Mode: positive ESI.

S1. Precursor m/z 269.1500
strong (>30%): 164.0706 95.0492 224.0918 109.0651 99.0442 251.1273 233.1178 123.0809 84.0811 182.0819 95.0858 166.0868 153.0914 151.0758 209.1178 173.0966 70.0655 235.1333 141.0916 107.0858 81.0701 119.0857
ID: C13H21N2O4+; most likely C13H20N2O4 as [M+H]+. No structure assigned. Observed at 2.4 min.

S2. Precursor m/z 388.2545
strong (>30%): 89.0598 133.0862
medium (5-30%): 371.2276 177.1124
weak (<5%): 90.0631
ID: [M+NH4]+ of C16H34O9: Octaethylene glycol, OCCOCCOCCOCCOCCOCCOCCOCCO. Observed at 2.4 min.
Structure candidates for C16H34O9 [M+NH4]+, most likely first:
- Octaethylene glycol, OCCOCCOCCOCCOCCOCCOCCOCCO 0.90
- not listed 0.10

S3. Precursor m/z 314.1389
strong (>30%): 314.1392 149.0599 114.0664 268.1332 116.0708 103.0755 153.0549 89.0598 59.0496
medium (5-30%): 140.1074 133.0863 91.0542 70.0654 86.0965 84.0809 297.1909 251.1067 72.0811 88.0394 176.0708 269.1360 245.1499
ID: Ion formula C18H20NO4+; adduct and structure open. Observed at 2.4 min.

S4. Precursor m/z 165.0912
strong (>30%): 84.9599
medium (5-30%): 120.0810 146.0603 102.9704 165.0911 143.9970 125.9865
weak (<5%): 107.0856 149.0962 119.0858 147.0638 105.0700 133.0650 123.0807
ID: No annotation. Observed at 2.4 min.

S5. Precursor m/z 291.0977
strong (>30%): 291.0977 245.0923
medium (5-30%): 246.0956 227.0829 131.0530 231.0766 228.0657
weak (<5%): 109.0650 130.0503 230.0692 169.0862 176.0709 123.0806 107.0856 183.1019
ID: C14H15N2O5+; most likely C14H14N2O5 as [M+H]+. No structure assigned. Observed at 2.4 min.

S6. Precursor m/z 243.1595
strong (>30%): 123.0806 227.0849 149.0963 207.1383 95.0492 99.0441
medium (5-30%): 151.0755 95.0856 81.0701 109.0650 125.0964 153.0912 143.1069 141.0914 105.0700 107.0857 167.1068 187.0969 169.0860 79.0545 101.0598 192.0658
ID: C13H23O4+; most likely C13H22O4 as [M+H]+. No structure assigned. Observed at 2.4 min.

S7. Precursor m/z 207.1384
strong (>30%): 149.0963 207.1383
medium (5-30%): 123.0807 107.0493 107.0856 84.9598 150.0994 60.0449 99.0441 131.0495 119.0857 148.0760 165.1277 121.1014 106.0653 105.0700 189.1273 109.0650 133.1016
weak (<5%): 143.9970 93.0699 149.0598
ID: Ion formula C13H19O2+; adduct and structure open. Observed at 2.4 min.

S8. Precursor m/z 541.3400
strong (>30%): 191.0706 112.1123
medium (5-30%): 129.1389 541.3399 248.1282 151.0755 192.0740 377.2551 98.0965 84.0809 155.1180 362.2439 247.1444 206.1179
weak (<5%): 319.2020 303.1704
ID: C30H45N4O5+; most likely C30H44N4O5 as [M+H]+. No structure assigned. Observed at 2.5 min.

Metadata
Source: Homo sapiens
MS platform: Q Exactive
Study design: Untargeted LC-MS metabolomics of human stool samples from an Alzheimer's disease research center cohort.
Material: stool
Data set: U19 Stanford ADRC Samples
